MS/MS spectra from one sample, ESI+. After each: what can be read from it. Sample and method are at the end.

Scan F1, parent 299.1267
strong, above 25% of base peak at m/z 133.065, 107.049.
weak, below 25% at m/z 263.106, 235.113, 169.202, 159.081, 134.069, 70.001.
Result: C18H18O4, seen as [M+H]+. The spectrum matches Enterolactone, O=C1OCC(Cc2cccc(O)c2)C1Cc1cccc(O)c1 (MSI level 2). Compound class: Lignans, neolignans and related compounds / Furanoid lignans. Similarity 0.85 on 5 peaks. RT = 216 s.
Assigned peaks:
107.049 C7H7O+ (piece *Cc1cccc(O)c1)
133.065 C9H9O+
159.081 C11H11O+
263.106 C18H15O2+ loss of 2 H2O

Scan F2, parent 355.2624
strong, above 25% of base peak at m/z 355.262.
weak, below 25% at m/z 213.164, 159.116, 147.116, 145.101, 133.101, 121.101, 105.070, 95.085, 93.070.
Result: Ion formula C24H35O2+; adduct and structure open. Class: Steroids and steroid derivatives. RT = 246 s.
Ranked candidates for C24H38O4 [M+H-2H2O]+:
9% CC(CCC(=O)O)C1CCC2C3CC(=O)C4CC(O)CCC4(C)C3CCC12C
8% 3beta,7alpha-Dihydroxychol-4-en-24-oic Acid, CC(CCC(=O)O)C1CCC2C3C(O)CC4=CC(O)CCC4(C)C3CCC12C
83% none of these
Assigned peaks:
93.070 C7H9+
95.085 C7H11+
105.070 C8H9+
121.101 C9H13+
133.101 C10H13+
145.101 C11H13+
147.116 C11H15+
159.116 C12H15+
213.164 C16H21+
355.262 C24H35O2+ precursor

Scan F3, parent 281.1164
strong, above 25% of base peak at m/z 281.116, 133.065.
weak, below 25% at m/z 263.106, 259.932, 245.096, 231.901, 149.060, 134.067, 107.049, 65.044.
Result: Ion formula C18H17O3+; adduct and structure open. Class: Furanoid lignans. RT = 256 s.
Ranked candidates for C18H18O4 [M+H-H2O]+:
30% Enterolactone, O=C1OCC(Cc2cccc(O)c2)C1Cc1cccc(O)c1
70% none of these
Assigned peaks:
107.049 C7H7O+
133.065 C9H9O+
149.060 C9H9O2+
245.096 C18H13O+ loss of 2 H2O
263.106 C18H15O2+ loss of H2O
281.116 C18H17O3+ precursor

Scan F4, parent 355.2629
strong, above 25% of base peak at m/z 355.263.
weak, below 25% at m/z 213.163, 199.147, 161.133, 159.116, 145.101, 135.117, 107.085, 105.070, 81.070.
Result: Ion formula C24H35O2+; adduct and structure open. Class: Steroids and steroid derivatives. RT = 262 s.
Assigned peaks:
81.070 C6H9+
105.070 C8H9+
107.085 C8H11+
135.117 C10H15+
145.101 C11H13+
159.116 C12H15+
161.133 C12H17+
199.147 C15H19+
213.163 C16H21+
355.263 C24H35O2+ precursor

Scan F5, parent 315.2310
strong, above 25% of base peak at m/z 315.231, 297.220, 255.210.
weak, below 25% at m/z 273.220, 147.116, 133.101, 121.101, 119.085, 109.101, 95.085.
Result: Ion formula C21H31O2+; adduct and structure open. RT = 287 s.
Ranked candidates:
37% 5beta-pregn-11-ene-3,20-dione, CC(=O)C1CCC2C3CCC4CC(=O)CCC4(C)C3C=CC12C as [M+H]+
4% 5beta-dihydrodeoxycorticosterone, CC12CCC(=O)CC1CCC1C2CCC2(C)C(C(=O)CO)CCC12 as [M+H-H2O]+
59% none of these
Assigned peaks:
95.085 C7H11+
109.101 C8H13+
119.085 C9H11+
121.101 C9H13+
133.101 C10H13+
147.116 C11H15+
255.210 C19H27+ loss of C2H4O2
273.220 C19H29O+ loss of C2H2O
297.220 C21H29O+ loss of H2O
315.231 C21H31O2+ precursor

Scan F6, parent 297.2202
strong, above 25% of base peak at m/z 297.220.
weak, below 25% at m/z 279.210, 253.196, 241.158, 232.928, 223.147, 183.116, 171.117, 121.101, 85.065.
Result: Ion formula C21H29O+; adduct and structure open. Class: Steroids and steroid derivatives. RT = 288 s.
Assigned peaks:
85.065 C5H9O+
121.101 C9H13+
171.117 C13H15+
183.116 C14H15+
223.147 C17H19+ loss of C4H10O
241.158 C17H21O+ loss of C4H8
279.210 C21H27+ loss of H2O
297.220 C21H29O+ precursor

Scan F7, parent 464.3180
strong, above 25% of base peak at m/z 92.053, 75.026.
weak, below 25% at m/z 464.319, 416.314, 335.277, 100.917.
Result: Ion C27H46NO3S+, likely [M+H]+ of C27H45NO3S; structure open. RT = 293 s.
Ranked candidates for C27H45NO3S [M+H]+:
15% CSCCNC(=O)CCC(C)C1CCC2C3C(=O)CC4CC(O)CCC4(C)C3CCC12C (in silico)
85% none of these
Assigned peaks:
75.026 C3H7S+
92.053 C3H10NS+
416.314 C26H42NO3+ loss of CH4S
464.319 C27H46NO3S+ precursor

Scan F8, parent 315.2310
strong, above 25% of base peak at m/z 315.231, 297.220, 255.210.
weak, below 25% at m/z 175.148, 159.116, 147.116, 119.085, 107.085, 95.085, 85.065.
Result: Ion formula C21H31O2+; adduct and structure open. Class: Steroids and steroid derivatives. RT = 302 s.
Assigned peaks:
85.065 C5H9O+
95.085 C7H11+
107.085 C8H11+
119.085 C9H11+
147.116 C11H15+
159.116 C12H15+
175.148 C13H19+
255.210 C19H27+ loss of C2H4O2
297.220 C21H29O+ loss of H2O
315.231 C21H31O2+ precursor

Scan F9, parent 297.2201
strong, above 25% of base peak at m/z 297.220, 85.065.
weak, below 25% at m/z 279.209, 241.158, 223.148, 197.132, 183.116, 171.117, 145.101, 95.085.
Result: Ion formula C21H29O+; adduct and structure open. Class: Steroids and steroid derivatives. RT = 303 s.
Assigned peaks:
85.065 C5H9O+
95.085 C7H11+
145.101 C11H13+
171.117 C13H15+
183.116 C14H15+
197.132 C15H17+
223.148 C17H19+ loss of C4H10O
241.158 C17H21O+ loss of C4H8
279.209 C21H27+ loss of H2O
297.220 C21H29O+ precursor

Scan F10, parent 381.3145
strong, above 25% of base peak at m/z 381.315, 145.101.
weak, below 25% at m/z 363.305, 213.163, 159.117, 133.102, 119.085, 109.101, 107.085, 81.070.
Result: Ion formula C27H41O+; adduct and structure open. Class: Steroids and steroid derivatives. RT = 303 s.
Assigned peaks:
81.070 C6H9+
107.085 C8H11+
109.101 C8H13+
119.085 C9H11+
133.102 C10H13+
145.101 C11H13+
159.117 C12H15+
213.163 C16H21+
363.305 C27H39+ loss of H2O
381.315 C27H41O+ precursor

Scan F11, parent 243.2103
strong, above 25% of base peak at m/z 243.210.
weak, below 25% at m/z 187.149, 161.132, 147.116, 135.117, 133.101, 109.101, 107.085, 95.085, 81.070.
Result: Ion formula C18H27+; adduct and structure open. RT = 320 s.
Assigned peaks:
81.070 C6H9+
95.085 C7H11+
107.085 C8H11+
109.101 C8H13+
133.101 C10H13+
135.117 C10H15+
147.116 C11H15+ loss of C7H12
161.132 C12H17+ loss of C6H10
187.149 C14H19+ loss of C4H8
243.210 C18H27+ precursor

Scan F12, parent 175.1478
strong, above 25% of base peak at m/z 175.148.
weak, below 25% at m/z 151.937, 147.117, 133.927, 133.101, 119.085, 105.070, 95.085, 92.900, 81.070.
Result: Ion formula C13H19+; adduct and structure open. RT = 321 s.
Assigned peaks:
81.070 C6H9+ loss of C7H10
95.085 C7H11+ loss of C6H8
105.070 C8H9+ loss of C5H10
119.085 C9H11+ loss of C4H8
133.101 C10H13+ loss of C3H6
147.117 C11H15+ loss of C2H4
175.148 C13H19+ precursor

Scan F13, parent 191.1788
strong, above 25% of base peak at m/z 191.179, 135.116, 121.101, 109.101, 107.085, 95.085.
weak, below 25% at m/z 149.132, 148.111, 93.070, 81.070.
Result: Ion formula C14H23+; adduct and structure open. RT = 326 s.
Assigned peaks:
81.070 C6H9+
93.070 C7H9+ loss of C7H14
95.085 C7H11+ loss of C7H12
107.085 C8H11+ loss of C6H12
109.101 C8H13+ loss of C6H10
121.101 C9H13+ loss of C5H10
135.116 C10H15+ loss of C4H8
149.132 C11H17+ loss of C3H6
191.179 C14H23+ precursor

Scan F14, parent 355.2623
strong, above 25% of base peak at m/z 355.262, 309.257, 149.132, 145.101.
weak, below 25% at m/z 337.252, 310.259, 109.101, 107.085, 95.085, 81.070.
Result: Ion formula C24H35O2+; adduct and structure open. Class: Steroids and steroid derivatives. RT = 327 s.
Assigned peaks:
81.070 C6H9+
95.085 C7H11+
107.085 C8H11+
109.101 C8H13+
145.101 C11H13+
149.132 C11H17+
309.257 C23H33+ loss of CH2O2
337.252 C24H33O+ loss of H2O
355.262 C24H35O2+ precursor

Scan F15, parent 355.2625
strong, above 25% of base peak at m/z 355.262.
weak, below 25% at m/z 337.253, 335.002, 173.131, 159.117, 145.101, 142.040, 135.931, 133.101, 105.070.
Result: Ion formula C24H35O2+; adduct and structure open. RT = 338 s.
Assigned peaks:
105.070 C8H9+
133.101 C10H13+
145.101 C11H13+
159.117 C12H15+
173.131 C13H17+
355.262 C24H35O2+ precursor

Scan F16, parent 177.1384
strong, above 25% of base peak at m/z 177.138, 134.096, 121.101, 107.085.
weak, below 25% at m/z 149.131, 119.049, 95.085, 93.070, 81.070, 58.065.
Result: Ion C11H17N2+, likely [M+H]+ of C11H16N2; structure open. RT = 339 s.
Ranked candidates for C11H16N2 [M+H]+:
10% 1-(3-Methylphenyl)piperazine, Cc1cccc(N2CCNCC2)c1
6% 1-(4-methylphenyl)piperazine, Cc1ccc(N2CCNCC2)cc1
4% Ortho-Methylphenylpiperazine, Cc1ccccc1N1CCNCC1
80% none of these
Assigned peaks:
58.065 C3H8N+
81.070 C6H9+ loss of C5H8N2
93.070 C7H9+ loss of C4H8N2
95.085 C7H11+ loss of C4H6N2
107.085 C8H11+ loss of C3H6N2
121.101 C9H13+ loss of C2H4N2
134.096 C9H12N+ loss of C2H5N
177.138 C11H17N2+ precursor

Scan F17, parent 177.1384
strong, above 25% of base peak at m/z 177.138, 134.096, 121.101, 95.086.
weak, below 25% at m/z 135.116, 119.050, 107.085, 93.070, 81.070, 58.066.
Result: Ion C11H17N2+, likely [M+H]+ of C11H16N2; structure open. RT = 370 s.
Ranked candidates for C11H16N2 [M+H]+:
10% 1-(3-Methylphenyl)piperazine, Cc1cccc(N2CCNCC2)c1
6% 1-(4-methylphenyl)piperazine, Cc1ccc(N2CCNCC2)cc1
4% Ortho-Methylphenylpiperazine, Cc1ccccc1N1CCNCC1
80% none of these
Assigned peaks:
58.066 C3H8N+
81.070 C6H9+ loss of C5H8N2
93.070 C7H9+ loss of C4H8N2
95.086 C7H11+ loss of C4H6N2
107.085 C8H11+ loss of C3H6N2
121.101 C9H13+ loss of C2H4N2
134.096 C9H12N+ loss of C2H5N
135.116 C10H15+ loss of CH2N2
177.138 C11H17N2+ precursor

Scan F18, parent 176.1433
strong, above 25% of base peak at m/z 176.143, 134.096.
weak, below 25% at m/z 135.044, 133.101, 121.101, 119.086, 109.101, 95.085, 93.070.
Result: Ion formula C12H18N+; adduct and structure open. RT = 371 s.
Assigned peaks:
93.070 C7H9+ loss of C5H9N
95.085 C7H11+ loss of C5H7N
109.101 C8H13+ loss of C4H5N
119.086 C9H11+ loss of C3H7N
121.101 C9H13+ loss of C3H5N
133.101 C10H13+ loss of C2H5N
134.096 C9H12N+ loss of C3H6
176.143 C12H18N+ precursor

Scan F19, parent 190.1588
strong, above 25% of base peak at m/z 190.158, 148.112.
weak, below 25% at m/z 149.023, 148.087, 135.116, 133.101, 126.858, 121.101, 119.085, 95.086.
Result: Ion formula C13H20N+; adduct and structure open. RT = 375 s.
Ranked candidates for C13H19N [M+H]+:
6% C=C1CCC(C)C(C)(C)C1C=CC#N
4% CC1(C)CCC=C2CC(C#N)CCC21
4% N-(1-phenylpropan-2-yl)but-3-en-1-amine, C=CCCNC(C)Cc1ccccc1
86% none of these
Assigned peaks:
95.086 C7H11+ loss of C6H9N
119.085 C9H11+ loss of C4H9N
121.101 C9H13+ loss of C4H7N
133.101 C10H13+ loss of C3H7N
135.116 C10H15+ loss of C3H5N
148.112 C10H14N+ loss of C3H6
190.158 C13H20N+ precursor

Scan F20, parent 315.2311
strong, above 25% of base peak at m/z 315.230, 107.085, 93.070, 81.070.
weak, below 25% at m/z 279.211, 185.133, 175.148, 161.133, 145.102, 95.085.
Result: Ion formula C21H31O2+; adduct and structure open. Class: Steroids and steroid derivatives. RT = 388 s.
Ranked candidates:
30% 5beta-dihydrodeoxycorticosterone, CC12CCC(=O)CC1CCC1C2CCC2(C)C(C(=O)CO)CCC12 as [M+H-H2O]+
15% Alfaxalone, CC(=O)C1CCC2C3CCC4CC(O)CCC4(C)C3C(=O)CC12C as [M+H-H2O]+
5% CC12CCCC=C1CCC1C2CCC2(C)C(=CC(=O)O)CCC12 as [M+H]+
5% Tetrahydrocorticosterone, CC12CC(O)C3C(CCC4CC(O)CCC43C)C1CCC2C(=O)CO as [M+H-2H2O]+
5% CC(=O)C1(O)CCC2C3CCC4=CC(O)CCC4(C)C3CCC21C as [M+H-H2O]+
40% none of these
Assigned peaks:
81.070 C6H9+
93.070 C7H9+
95.085 C7H11+
107.085 C8H11+
161.133 C12H17+
175.148 C13H19+
185.133 C14H17+
279.211 C21H27+ loss of 2 H2O
315.230 C21H31O2+ precursor

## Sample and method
Source: Rattus
Mass spectrometer: Q Exactive
Preparation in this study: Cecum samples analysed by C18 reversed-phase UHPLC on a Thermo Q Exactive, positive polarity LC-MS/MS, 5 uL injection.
Material: cecum
Method: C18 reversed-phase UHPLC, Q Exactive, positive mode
Title: SEED - Rat Cecum
